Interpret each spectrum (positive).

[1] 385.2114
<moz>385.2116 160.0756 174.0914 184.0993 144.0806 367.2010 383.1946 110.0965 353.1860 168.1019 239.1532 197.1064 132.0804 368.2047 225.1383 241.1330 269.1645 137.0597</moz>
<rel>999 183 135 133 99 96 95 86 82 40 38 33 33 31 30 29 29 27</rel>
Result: Ion formula C22H29N2O4+; adduct and structure open. Confidence 1.00. Retention time: 18.3 min.

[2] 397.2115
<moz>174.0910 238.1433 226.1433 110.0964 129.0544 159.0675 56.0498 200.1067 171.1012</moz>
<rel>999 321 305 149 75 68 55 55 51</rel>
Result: Fragment formulas: 238.1433 C13H20NO3+, 226.1433 C12H20NO3+, 174.0910 C11H12NO+, 110.0964 C7H12N+. Likely formula C23H28N2O4 ([M+H]+, ion C23H29N2O4+). Confidence 0.90. Retention time: 18.3 min.
Candidates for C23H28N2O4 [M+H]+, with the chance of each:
Paynantheine, C=CC1CN2CCc3c([nH]c4cccc(OC)c34)C2CC1C(=COC)C(=O)OC 30%
other 70%

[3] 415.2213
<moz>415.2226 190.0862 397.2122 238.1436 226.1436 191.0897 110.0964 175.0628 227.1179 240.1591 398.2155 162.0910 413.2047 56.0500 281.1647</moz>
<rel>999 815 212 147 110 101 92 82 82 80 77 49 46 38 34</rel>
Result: The precursor loses H2O (water) to 397.2122. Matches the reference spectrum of 7-Hydroxymitragynine. Formula C23H30N2O5, ion [M+H]+, structure CCC1CN2CCC3(O)C(=Nc4cccc(OC)c43)C2CC1C(=COC)C(=O)OC. Retention time: 18.3 min.

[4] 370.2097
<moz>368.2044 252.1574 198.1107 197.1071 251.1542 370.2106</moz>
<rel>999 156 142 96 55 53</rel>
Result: No annotation. Retention time: 18.3 min.

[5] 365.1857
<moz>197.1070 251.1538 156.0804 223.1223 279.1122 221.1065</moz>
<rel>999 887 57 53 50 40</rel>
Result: Peaks explained: 251.1538 C17H19N2+, 223.1223 C15H15N2+, 197.1070 C13H13N2+, 156.0804 C11H10N+. Ion formula C22H25N2O3+; adduct and structure open. Confidence 0.97. Retention time: 18.3 min.

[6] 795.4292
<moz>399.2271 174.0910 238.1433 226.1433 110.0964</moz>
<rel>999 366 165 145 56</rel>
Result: Not annotated. Retention time: 18.3 min.

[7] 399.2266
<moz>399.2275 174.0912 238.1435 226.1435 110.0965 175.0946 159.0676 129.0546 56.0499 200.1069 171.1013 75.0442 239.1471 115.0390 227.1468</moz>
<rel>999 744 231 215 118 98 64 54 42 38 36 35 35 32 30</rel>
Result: Fragments: 238.1435 C13H20NO3+, 174.0912 C11H12NO+. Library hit: Mitragynine; C23H30N2O4; [M+H]+; CCC1CN2CCc3c([nH]c4cccc(OC)c34)C2CC1C(=COC)C(=O)OC. May be an in-source fragment of scan 6. Retention time: 18.3 min.

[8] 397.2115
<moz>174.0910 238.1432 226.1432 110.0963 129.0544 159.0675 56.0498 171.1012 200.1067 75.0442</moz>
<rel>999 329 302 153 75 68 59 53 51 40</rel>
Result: Peaks explained: 238.1432 C13H20NO3+, 226.1432 C12H20NO3+, 174.0910 C11H12NO+. Ion formula C23H29N2O4+; adduct and structure open. Possibly formed in the source. Confidence 0.99. Retention time: 18.4 min.

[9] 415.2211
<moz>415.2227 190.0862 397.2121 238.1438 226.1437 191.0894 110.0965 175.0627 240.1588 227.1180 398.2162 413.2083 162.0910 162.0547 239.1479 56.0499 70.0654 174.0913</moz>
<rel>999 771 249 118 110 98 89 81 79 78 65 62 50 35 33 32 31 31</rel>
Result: Assigned ions: 397.2121 C23H29N2O4+, 238.1438 C13H20NO3+, 190.0862 C11H12NO2+. [M+H]+ of 7-Hydroxymitragynine (C23H30N2O5); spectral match. CCC1CN2CCC3(O)C(=Nc4cccc(OC)c43)C2CC1C(=COC)C(=O)OC. Compound class: Alkaloids and derivatives > Corynanthean-type alkaloids. Retention time: 18.4 min.

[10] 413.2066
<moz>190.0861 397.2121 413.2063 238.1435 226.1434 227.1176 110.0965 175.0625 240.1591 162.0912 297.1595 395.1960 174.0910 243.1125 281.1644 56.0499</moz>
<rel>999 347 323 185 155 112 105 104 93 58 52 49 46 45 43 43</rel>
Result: Fragments: 238.1435 C13H20NO3+, 226.1434 C12H20NO3+, 190.0861 C11H12NO2+. Likely formula C23H28N2O5 ([M+H]+, ion C23H29N2O5+). Confidence 0.96. Retention time: 18.4 min.

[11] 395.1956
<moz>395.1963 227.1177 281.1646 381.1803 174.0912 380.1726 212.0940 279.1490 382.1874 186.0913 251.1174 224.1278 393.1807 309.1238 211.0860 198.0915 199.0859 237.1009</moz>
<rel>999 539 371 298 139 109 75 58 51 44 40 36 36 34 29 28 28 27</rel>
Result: Fragment formulas: 381.1803 C22H25N2O4+, 281.1646 C18H21N2O+, 227.1177 C14H15N2O+. Ion formula C23H27N2O4+; adduct and structure open. Confidence 0.99. Retention time: 18.4 min.
Candidates, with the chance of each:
C=CC1CN2CCC3=c4c(OC)cccc4=NC3=C2CC1C(=COC)C(=O)OC as [M+H]+ 16%
C=CC1C[N+]2([O-])CCc3c([nH]c4cccc(OC)c34)C2CC1C(=COC)C(=O)OC as [M+H-H2O]+ 9%
other 75%

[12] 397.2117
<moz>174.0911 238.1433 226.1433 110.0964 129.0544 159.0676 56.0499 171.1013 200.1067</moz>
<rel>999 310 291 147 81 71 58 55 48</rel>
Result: Fragment formulas: 238.1433 C13H20NO3+, 226.1433 C12H20NO3+, 174.0911 C11H12NO+, 110.0964 C7H12N+. Ion formula C23H29N2O4+; adduct and structure open. Possibly formed in the source. Confidence 0.99. Retention time: 18.4 min.

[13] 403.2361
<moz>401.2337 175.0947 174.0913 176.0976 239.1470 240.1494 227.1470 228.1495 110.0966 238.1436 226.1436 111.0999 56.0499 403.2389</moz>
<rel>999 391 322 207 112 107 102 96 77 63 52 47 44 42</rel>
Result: No confident match or formula. Retention time: 18.4 min.

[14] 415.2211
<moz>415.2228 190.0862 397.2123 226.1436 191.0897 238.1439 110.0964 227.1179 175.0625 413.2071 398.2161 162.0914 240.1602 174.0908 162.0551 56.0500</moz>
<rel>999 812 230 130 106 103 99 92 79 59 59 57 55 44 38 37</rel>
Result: Fragment formulas: 397.2123 C23H29N2O4+, 238.1439 C13H20NO3+, 226.1436 C12H20NO3+, 190.0862 C11H12NO2+. Neutral formula C23H30N2O5 ([M+H]+); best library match 7-Hydroxymitragynine, SMILES CCC1CN2CCC3(O)C(=Nc4cccc(OC)c43)C2CC1C(=COC)C(=O)OC. Retention time: 18.4 min.

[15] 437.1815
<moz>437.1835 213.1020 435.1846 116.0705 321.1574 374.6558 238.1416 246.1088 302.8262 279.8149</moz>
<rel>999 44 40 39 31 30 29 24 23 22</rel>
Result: No annotation. Retention time: 18.4 min.

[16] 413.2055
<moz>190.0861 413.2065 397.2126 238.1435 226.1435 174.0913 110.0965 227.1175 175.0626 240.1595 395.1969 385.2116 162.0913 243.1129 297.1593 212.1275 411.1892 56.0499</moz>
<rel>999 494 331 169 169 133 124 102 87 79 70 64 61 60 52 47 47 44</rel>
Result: Assigned ions: 238.1435 C13H20NO3+, 226.1435 C12H20NO3+, 190.0861 C11H12NO2+. Likely formula C23H28N2O5 ([M+H]+, ion C23H29N2O5+). Confidence 0.95. Retention time: 18.4 min.

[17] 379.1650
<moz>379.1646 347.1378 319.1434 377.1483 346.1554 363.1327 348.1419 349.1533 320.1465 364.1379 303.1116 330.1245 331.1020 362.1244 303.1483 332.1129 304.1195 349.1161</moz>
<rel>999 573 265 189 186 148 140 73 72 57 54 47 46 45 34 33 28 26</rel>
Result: Main product ions: 363.1327 C21H19N2O4+, 349.1533 C21H21N2O3+, 347.1378 C21H19N2O3+, 319.1434 C20H19N2O2+. Ion formula C22H23N2O4+; adduct and structure open. Possibly formed in the source. Confidence 0.97. Retention time: 18.5 min.

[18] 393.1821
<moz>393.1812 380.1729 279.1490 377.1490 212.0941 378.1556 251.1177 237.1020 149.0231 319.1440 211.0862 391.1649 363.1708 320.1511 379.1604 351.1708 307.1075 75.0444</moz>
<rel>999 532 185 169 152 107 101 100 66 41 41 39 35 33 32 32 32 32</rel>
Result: Main product ions: 377.1490 C22H21N2O4+, 279.1490 C18H19N2O+, 251.1177 C16H15N2O+. Ion formula C23H25N2O4+; adduct and structure open. Confidence 0.91. Retention time: 18.5 min.

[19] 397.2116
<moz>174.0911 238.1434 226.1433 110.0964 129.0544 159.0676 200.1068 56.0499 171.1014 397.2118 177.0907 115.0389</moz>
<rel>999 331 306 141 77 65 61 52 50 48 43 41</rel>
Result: Main product ions: 238.1434 C13H20NO3+, 226.1433 C12H20NO3+, 174.0911 C11H12NO+, 110.0964 C7H12N+. Ion formula C23H29N2O4+; adduct and structure open. Possibly formed in the source. Confidence 0.99. Retention time: 18.5 min.

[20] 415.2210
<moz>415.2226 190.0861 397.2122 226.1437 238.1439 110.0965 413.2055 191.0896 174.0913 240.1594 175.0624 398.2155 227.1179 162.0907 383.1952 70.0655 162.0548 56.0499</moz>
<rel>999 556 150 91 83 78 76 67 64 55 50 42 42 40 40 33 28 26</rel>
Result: Fragments: 397.2122 C23H29N2O4+, 238.1439 C13H20NO3+, 226.1437 C12H20NO3+, 190.0861 C11H12NO2+. C23H30N2O5, [M+H]+: 7-Hydroxymitragynine or an isomer (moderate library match). CCC1CN2CCC3(O)C(=Nc4cccc(OC)c43)C2CC1C(=COC)C(=O)OC. Retention time: 18.5 min.

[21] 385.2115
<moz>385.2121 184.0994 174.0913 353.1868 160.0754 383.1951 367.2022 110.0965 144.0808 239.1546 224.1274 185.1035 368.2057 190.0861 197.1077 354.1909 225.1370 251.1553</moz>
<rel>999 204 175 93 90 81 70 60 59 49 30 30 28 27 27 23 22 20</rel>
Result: Fragments: 353.1868 C21H25N2O3+, 174.0913 C11H12NO+, 160.0754 C10H10NO+. Ion formula C22H29N2O4+; adduct and structure open. Confidence 1.00. Retention time: 18.5 min.

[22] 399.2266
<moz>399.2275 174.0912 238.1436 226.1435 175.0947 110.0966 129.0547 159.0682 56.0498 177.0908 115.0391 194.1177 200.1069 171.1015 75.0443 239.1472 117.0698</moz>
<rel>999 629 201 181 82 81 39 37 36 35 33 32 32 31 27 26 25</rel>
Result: Fragment formulas: 238.1436 C13H20NO3+, 174.0912 C11H12NO+. Level 2: Mitragynine | C23H30N2O4 | [M+H]+ | CCC1CN2CCc3c([nH]c4cccc(OC)c34)C2CC1C(=COC)C(=O)OC. Retention time: 18.5 min.

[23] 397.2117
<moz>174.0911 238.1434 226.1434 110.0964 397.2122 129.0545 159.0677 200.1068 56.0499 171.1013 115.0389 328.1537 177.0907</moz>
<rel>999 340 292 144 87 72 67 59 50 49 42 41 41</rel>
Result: Assigned ions: 238.1434 C13H20NO3+, 226.1434 C12H20NO3+, 174.0911 C11H12NO+, 110.0964 C7H12N+. Ion formula C23H29N2O4+; adduct and structure open. Possibly formed in the source. Confidence 0.99. Retention time: 18.6 min.

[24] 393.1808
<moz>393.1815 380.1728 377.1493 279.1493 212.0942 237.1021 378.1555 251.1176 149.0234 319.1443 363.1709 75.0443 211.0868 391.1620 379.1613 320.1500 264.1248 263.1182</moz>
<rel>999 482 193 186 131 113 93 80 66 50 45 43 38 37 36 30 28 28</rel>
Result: Assigned ions: 377.1493 C22H21N2O4+, 279.1493 C18H19N2O+, 237.1021 C15H13N2O+. Ion formula C23H25N2O4+; adduct and structure open. Confidence 0.91. Retention time: 18.6 min.

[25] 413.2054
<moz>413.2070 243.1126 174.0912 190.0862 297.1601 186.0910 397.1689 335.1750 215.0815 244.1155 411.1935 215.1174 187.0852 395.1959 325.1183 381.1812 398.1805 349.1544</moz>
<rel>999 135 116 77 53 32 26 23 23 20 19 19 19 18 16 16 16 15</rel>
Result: Main product ions: 297.1601 C18H21N2O2+, 243.1126 C14H15N2O2+, 190.0862 C11H12NO2+, 174.0912 C11H12NO+. Likely formula C23H28N2O5 ([M+H]+, ion C23H29N2O5+). Confidence 0.98. Retention time: 18.6 min.

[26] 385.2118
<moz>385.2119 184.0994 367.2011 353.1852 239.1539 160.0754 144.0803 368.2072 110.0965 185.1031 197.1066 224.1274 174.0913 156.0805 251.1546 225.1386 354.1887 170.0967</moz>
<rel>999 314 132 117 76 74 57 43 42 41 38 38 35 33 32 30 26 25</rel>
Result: Fragment formulas: 367.2011 C22H27N2O3+, 353.1852 C21H25N2O3+. Ion formula C22H29N2O4+; adduct and structure open. Likely class: Corynanthean-type alkaloids. Confidence 1.00. Retention time: 18.6 min.

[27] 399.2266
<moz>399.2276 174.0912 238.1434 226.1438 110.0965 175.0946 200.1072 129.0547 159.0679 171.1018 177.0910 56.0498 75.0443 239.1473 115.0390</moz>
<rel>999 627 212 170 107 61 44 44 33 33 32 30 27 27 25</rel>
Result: Assigned ions: 238.1434 C13H20NO3+, 226.1438 C12H20NO3+, 174.0912 C11H12NO+, 110.0965 C7H12N+. Level 2: Mitragynine | C23H30N2O4 | [M+H]+ | CCC1CN2CCc3c([nH]c4cccc(OC)c34)C2CC1C(=COC)C(=O)OC. Retention time: 18.6 min.

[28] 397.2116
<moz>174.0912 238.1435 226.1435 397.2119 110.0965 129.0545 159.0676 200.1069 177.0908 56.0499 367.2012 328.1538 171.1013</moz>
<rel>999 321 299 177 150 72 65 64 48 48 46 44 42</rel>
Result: Assigned ions: 238.1435 C13H20NO3+, 226.1435 C12H20NO3+, 174.0912 C11H12NO+. Likely formula C23H28N2O4 ([M+H]+, ion C23H29N2O4+). Confidence 0.92. Retention time: 18.6 min.
Candidates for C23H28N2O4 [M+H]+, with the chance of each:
Paynantheine, C=CC1CN2CCc3c([nH]c4cccc(OC)c34)C2CC1C(=COC)C(=O)OC 16%
other 84%

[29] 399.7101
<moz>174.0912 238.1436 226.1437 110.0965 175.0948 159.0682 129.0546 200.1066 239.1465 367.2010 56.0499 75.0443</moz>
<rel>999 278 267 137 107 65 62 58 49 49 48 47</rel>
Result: Unknown. Retention time: 18.6 min.

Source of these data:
Source: Mitragyna speciosa
Mass spectrometer: Q Exactive Plus
Strain: red vein
Material: leaf
Method: positive mode, Q Exactive Plus
Study: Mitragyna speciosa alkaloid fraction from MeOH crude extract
Keywords: Natural Product
MassIVE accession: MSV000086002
